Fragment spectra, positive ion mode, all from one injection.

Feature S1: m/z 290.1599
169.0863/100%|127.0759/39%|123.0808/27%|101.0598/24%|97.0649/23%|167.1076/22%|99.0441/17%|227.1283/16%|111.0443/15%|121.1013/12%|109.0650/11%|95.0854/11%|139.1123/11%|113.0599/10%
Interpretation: C13H24NO6+; most likely C13H20O6 as [M+NH4]+. No structure assigned. Elutes at 222 s.
Assigned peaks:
  95.0854 C7H11+
  97.0649 C6H9O+
  99.0441 C5H7O2+
  101.0598 C5H9O2+
  109.0650 C7H9O+
  111.0443 C6H7O2+
  113.0599 C6H9O2+
  121.1013 C9H13+
  127.0759 C7H11O2+
  139.1123 C9H15O+
  167.1076 C10H15O2+
  169.0863 C9H13O3+
  227.1283 C12H19O4+ loss of CH5NO2

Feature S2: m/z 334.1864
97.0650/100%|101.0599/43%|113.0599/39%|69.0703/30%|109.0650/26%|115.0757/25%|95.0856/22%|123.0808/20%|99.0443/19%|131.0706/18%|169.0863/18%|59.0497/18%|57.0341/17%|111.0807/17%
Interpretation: C15H28NO7+; most likely C15H24O7 as [M+NH4]+. No structure assigned. Elutes at 224 s.
Assigned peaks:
  57.0341 C3H5O+
  59.0497 C3H7O+
  69.0703 C5H9+
  95.0856 C7H11+
  97.0650 C6H9O+
  99.0443 C5H7O2+
  101.0599 C5H9O2+
  109.0650 C7H9O+
  111.0807 C7H11O+
  113.0599 C6H9O2+
  115.0757 C6H11O2+
  131.0706 C6H11O3+
  169.0863 C9H13O3+
Possible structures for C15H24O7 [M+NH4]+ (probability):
  CC1(C)OCC(C2OC(C)(C)OC2C2OC(C)(C)OC2=O)O1 0.11
  other 0.89

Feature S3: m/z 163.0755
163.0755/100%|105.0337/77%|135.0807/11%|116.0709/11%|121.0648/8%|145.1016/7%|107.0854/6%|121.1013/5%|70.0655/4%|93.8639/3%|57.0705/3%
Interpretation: Ion formula C10H11O2+; adduct and structure open. Elutes at 225 s.
Assigned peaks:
  105.0337 C7H5O+ loss of C3H6O
  107.0854 C8H11+ loss of C2O2
  121.0648 C8H9O+ loss of C2H2O
  135.0807 C9H11O+ loss of CO
  163.0755 C10H11O2+ (precursor)
Possible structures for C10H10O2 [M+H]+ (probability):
  Allyl benzoate, C=CCOC(=O)c1ccccc1 0.38
  Benzoylacetone, CC(=O)CC(=O)c1ccccc1 0.10
  cyclopropyl benzoate, O=C(OC1CC1)c1ccccc1 0.06
  other 0.46

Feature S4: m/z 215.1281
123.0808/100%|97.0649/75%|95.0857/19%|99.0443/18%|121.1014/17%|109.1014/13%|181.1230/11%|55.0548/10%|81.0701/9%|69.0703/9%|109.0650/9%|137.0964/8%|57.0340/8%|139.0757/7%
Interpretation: C11H19O4+; most likely C11H18O4 as [M+H]+. No structure assigned. Elutes at 227 s.
Assigned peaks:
  55.0548 C4H7+
  57.0340 C3H5O+
  69.0703 C5H9+
  81.0701 C6H9+
  95.0857 C7H11+
  97.0649 C6H9O+
  99.0443 C5H7O2+
  109.0650 C7H9O+
  109.1014 C8H13+
  121.1014 C9H13+ loss of C2H6O4
  137.0964 C9H13O+ loss of C2H6O3
  139.0757 C8H11O2+ loss of C3H8O2

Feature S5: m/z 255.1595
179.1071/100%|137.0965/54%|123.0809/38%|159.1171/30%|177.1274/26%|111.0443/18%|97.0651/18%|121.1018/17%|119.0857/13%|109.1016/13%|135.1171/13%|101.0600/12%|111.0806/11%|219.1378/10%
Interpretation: Ion formula C14H23O4+; adduct and structure open. Elutes at 227 s.
Assigned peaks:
  97.0651 C6H9O+
  101.0600 C5H9O2+
  109.1016 C8H13+
  111.0443 C6H7O2+
  111.0806 C7H11O+
  119.0857 C9H11+
  121.1018 C9H13+
  135.1171 C10H15+
  137.0965 C9H13O+
  159.1171 C12H15+ loss of C2H8O4
  177.1274 C12H17O+ loss of C2H6O3
  179.1071 C11H15O2+ loss of C3H8O2
  219.1378 C14H19O2+ loss of 2 H2O

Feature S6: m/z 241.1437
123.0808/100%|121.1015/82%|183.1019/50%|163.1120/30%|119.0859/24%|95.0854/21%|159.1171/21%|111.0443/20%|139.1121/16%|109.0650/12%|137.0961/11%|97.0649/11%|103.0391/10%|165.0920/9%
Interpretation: C13H21O4+; most likely C13H20O4 as [M+H]+. No structure assigned. Elutes at 227 s.
Assigned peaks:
  95.0854 C7H11+
  97.0649 C6H9O+
  103.0391 C4H7O3+
  109.0650 C7H9O+
  111.0443 C6H7O2+
  119.0859 C9H11+
  121.1015 C9H13+
  137.0961 C9H13O+
  139.1121 C9H15O+
  159.1171 C12H15+ loss of CH6O4
  163.1120 C11H15O+ loss of C2H6O3
  165.0920 C10H13O2+ loss of C3H8O2
  183.1019 C10H15O3+ loss of C3H6O

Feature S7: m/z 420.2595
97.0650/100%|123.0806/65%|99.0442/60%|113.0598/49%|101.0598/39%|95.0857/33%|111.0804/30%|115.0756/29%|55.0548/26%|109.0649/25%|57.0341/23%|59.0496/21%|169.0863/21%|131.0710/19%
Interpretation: C20H38NO8+; most likely C20H34O8 as [M+NH4]+. No structure assigned. Elutes at 229 s.
Assigned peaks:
  55.0548 C4H7+
  57.0341 C3H5O+
  59.0496 C3H7O+
  95.0857 C7H11+
  97.0650 C6H9O+
  99.0442 C5H7O2+
  101.0598 C5H9O2+
  109.0649 C7H9O+
  111.0804 C7H11O+
  113.0598 C6H9O2+
  115.0756 C6H11O2+
  131.0710 C6H11O3+
  169.0863 C9H13O3+

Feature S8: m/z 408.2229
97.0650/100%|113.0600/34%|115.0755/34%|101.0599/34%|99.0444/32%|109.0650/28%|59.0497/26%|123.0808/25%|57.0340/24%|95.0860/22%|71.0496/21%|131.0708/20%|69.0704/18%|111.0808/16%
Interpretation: C18H34NO9+; most likely C18H30O9 as [M+NH4]+. No structure assigned. Elutes at 230 s.
Assigned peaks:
  57.0340 C3H5O+
  59.0497 C3H7O+
  69.0704 C5H9+
  71.0496 C4H7O+
  95.0860 C7H11+
  97.0650 C6H9O+
  99.0444 C5H7O2+
  101.0599 C5H9O2+
  109.0650 C7H9O+
  111.0808 C7H11O+
  113.0600 C6H9O2+
  115.0755 C6H11O2+
  131.0708 C6H11O3+

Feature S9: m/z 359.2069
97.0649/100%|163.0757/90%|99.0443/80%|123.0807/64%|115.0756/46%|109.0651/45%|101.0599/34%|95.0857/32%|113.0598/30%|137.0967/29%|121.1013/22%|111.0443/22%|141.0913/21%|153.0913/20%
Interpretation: Ion formula C18H31O7+; adduct and structure open. Elutes at 232 s.
Assigned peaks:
  95.0857 C7H11+
  97.0649 C6H9O+
  99.0443 C5H7O2+
  101.0599 C5H9O2+
  109.0651 C7H9O+
  111.0443 C6H7O2+
  113.0598 C6H9O2+
  115.0756 C6H11O2+
  121.1013 C9H13+
  137.0967 C9H13O+
  141.0913 C8H13O2+
  153.0913 C9H13O2+
  163.0757 C10H11O2+

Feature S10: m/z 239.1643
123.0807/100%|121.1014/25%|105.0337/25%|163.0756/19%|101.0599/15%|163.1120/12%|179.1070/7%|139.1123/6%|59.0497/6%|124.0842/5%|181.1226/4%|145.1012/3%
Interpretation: Ion formula C14H23O3+; adduct and structure open. Elutes at 234 s.
Assigned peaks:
  59.0497 C3H7O+
  101.0599 C5H9O2+
  105.0337 C7H5O+
  121.1014 C9H13+
  139.1123 C9H15O+
  163.1120 C11H15O+ loss of C3H8O2
  179.1070 C11H15O2+ loss of C3H8O

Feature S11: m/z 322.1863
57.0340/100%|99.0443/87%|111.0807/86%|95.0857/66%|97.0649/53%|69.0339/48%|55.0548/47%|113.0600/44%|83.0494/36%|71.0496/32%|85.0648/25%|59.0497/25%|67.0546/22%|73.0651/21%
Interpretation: C14H28NO7+; most likely C14H24O7 as [M+NH4]+. No structure assigned. Elutes at 234 s.
Assigned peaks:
  55.0548 C4H7+
  57.0340 C3H5O+
  59.0497 C3H7O+
  67.0546 C5H7+
  69.0339 C4H5O+
  71.0496 C4H7O+
  73.0651 C4H9O+
  83.0494 C5H7O+
  85.0648 C5H9O+
  95.0857 C7H11+
  97.0649 C6H9O+
  99.0443 C5H7O2+
  111.0807 C7H11O+
  113.0600 C6H9O2+
Possible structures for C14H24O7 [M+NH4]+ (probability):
  OCC(COCC1CO1)(COCC1CO1)COCC1CO1 0.07
  1,2,4-tris(oxiran-2-ylmethoxy)pentan-3-ol, CC(OCC1CO1)C(O)C(COCC1CO1)OCC1CO1 0.03
  other 0.90

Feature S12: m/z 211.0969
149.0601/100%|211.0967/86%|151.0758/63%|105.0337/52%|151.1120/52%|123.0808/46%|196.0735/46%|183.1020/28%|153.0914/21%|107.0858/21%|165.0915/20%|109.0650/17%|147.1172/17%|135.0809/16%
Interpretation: C11H15O4+; most likely C11H14O4 as [M+H]+. No structure assigned. Elutes at 234 s.
Assigned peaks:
  105.0337 C7H5O+
  107.0858 C8H11+
  109.0650 C7H9O+
  135.0809 C9H11O+ loss of C2H4O3
  149.0601 C9H9O2+ loss of C2H6O2
  151.0758 C9H11O2+ loss of C2H4O2
  153.0914 C9H13O2+ loss of C2H2O2
  165.0915 C10H13O2+ loss of CH2O2
  183.1020 C10H15O3+ loss of CO
  196.0735 C10H12O4+•
  211.0967 C11H15O4+ (precursor)

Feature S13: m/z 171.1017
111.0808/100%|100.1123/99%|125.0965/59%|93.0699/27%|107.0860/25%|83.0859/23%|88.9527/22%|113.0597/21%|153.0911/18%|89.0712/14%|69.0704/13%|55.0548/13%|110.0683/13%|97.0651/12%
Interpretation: C9H15O3+; most likely C9H14O3 as [M+H]+. No structure assigned. Elutes at 236 s.
Assigned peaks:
  55.0548 C4H7+
  69.0704 C5H9+
  83.0859 C6H11+ loss of C3H4O3
  93.0699 C7H9+ loss of C2H6O3
  97.0651 C6H9O+ loss of C3H6O2
  107.0860 C8H11+ loss of CH2O2 + H2O
  111.0808 C7H11O+ loss of C2H4O2
  113.0597 C6H9O2+ loss of C3H6O
  125.0965 C8H13O+ loss of CH2O2
  153.0911 C9H13O2+ loss of H2O

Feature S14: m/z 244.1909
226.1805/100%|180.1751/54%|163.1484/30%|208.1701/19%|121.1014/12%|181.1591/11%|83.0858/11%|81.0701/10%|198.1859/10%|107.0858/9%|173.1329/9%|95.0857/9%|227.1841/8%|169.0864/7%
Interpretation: C13H26NO3+; most likely C13H25NO3 as [M+H]+. No structure assigned. Elutes at 236 s.
Assigned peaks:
  81.0701 C6H9+
  83.0858 C6H11+
  95.0857 C7H11+
  107.0858 C8H11+
  121.1014 C9H13+
  163.1484 C12H19+ loss of CH7NO3
  173.1329 C13H17+ loss of H9NO3
  180.1751 C12H22N+ loss of CH2O2 + H2O
  181.1591 C12H21O+ loss of CH5NO2
  198.1859 C12H24NO+ loss of CH2O2
  208.1701 C13H22NO+ loss of 2 H2O
  226.1805 C13H24NO2+ loss of H2O
Possible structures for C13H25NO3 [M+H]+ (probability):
  13-amino-13-oxotridecanoic acid, NC(=O)CCCCCCCCCCCC(=O)O (in silico) 0.21
  other 0.79

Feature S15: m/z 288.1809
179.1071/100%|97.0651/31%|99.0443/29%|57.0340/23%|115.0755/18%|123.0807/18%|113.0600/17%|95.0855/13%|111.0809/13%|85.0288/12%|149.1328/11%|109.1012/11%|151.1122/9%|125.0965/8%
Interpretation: C14H26NO5+; most likely C14H22O5 as [M+NH4]+. No structure assigned. Elutes at 238 s.
Assigned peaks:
  57.0340 C3H5O+
  85.0288 C4H5O2+
  95.0855 C7H11+
  97.0651 C6H9O+
  99.0443 C5H7O2+
  109.1012 C8H13+
  111.0809 C7H11O+
  113.0600 C6H9O2+
  115.0755 C6H11O2+
  125.0965 C8H13O+
  149.1328 C11H17+
  151.1122 C10H15O+
  179.1071 C11H15O2+

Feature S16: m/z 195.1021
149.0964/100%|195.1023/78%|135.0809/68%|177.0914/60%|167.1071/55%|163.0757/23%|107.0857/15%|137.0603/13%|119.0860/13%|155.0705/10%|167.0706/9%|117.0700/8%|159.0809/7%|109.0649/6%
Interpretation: C11H15O3+; most likely C11H14O3 as [M+H]+. No structure assigned. Elutes at 238 s.
Assigned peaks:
  107.0857 C8H11+ loss of C3H4O3
  109.0649 C7H9O+ loss of C4H6O2
  117.0700 C9H9+ loss of C2H6O3
  119.0860 C9H11+ loss of C2H4O3
  135.0809 C9H11O+ loss of C2H4O2
  137.0603 C8H9O2+ loss of C3H6O
  149.0964 C10H13O+ loss of CH2O2
  155.0705 C8H11O3+ loss of C3H4
  159.0809 C11H11O+ loss of 2 H2O
  163.0757 C10H11O2+ loss of CH4O
  167.0706 C9H11O3+ loss of C2H4
  167.1071 C10H15O2+ loss of CO
  177.0914 C11H13O2+ loss of H2O
  195.1023 C11H15O3+ (precursor)

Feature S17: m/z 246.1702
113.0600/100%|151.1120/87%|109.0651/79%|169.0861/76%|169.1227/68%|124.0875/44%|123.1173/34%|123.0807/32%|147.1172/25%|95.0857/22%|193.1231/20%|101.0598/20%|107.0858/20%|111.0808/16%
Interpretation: C12H24NO4+; most likely C12H20O4 as [M+NH4]+. No structure assigned. Elutes at 240 s.
Assigned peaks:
  95.0857 C7H11+
  101.0598 C5H9O2+
  107.0858 C8H11+
  109.0651 C7H9O+
  111.0808 C7H11O+
  113.0600 C6H9O2+
  123.1173 C9H15+
  147.1172 C11H15+ loss of CH9NO4
  151.1120 C10H15O+ loss of C2H9NO3
  169.0861 C9H13O3+ loss of C3H11NO
  169.1227 C10H17O2+ loss of C2H7NO2
  193.1231 C12H17O2+ loss of 2 H2O + NH3

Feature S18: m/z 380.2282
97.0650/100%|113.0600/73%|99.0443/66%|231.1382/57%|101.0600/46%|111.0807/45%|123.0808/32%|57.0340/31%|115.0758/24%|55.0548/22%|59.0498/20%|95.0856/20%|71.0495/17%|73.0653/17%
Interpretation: C17H34NO8+; most likely C17H30O8 as [M+NH4]+. No structure assigned. Elutes at 241 s.
Assigned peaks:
  55.0548 C4H7+
  57.0340 C3H5O+
  59.0498 C3H7O+
  71.0495 C4H7O+
  73.0653 C4H9O+
  95.0856 C7H11+
  97.0650 C6H9O+
  99.0443 C5H7O2+
  101.0600 C5H9O2+
  111.0807 C7H11O+
  113.0600 C6H9O2+
  115.0758 C6H11O2+
  231.1382 C15H19O2+

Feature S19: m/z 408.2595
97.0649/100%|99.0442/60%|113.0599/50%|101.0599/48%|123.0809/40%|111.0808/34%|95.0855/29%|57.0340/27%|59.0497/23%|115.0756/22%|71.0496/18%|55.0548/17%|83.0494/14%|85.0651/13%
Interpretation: C19H38NO8+; most likely C19H34O8 as [M+NH4]+. No structure assigned. Elutes at 241 s.
Assigned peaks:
  55.0548 C4H7+
  57.0340 C3H5O+
  59.0497 C3H7O+
  71.0496 C4H7O+
  83.0494 C5H7O+
  85.0651 C5H9O+
  95.0855 C7H11+
  97.0649 C6H9O+
  99.0442 C5H7O2+
  101.0599 C5H9O2+
  111.0808 C7H11O+
  113.0599 C6H9O2+
  115.0756 C6H11O2+

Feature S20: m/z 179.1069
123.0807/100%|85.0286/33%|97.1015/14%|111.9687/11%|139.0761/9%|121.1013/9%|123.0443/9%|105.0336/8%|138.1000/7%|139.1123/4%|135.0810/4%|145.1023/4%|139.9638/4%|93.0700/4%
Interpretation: Ion formula C11H15O2+; adduct and structure open. Elutes at 242 s.
Assigned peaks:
  85.0286 C4H5O2+ loss of C7H10
  97.1015 C7H13+ loss of C4H2O2
  105.0336 C7H5O+ loss of C4H10O
  121.1013 C9H13+ loss of C2H2O2
  123.0443 C7H7O2+ loss of C4H8
  139.0761 C8H11O2+ loss of C3H4

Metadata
Species: Homo sapiens
Instrument: Q Exactive
Study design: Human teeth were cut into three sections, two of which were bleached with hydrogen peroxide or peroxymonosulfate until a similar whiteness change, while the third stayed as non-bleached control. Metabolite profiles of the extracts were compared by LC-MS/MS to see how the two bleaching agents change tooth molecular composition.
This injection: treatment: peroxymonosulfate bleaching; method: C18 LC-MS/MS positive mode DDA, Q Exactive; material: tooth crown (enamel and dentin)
Data set: phase 3 300 human teeth samples
Accession: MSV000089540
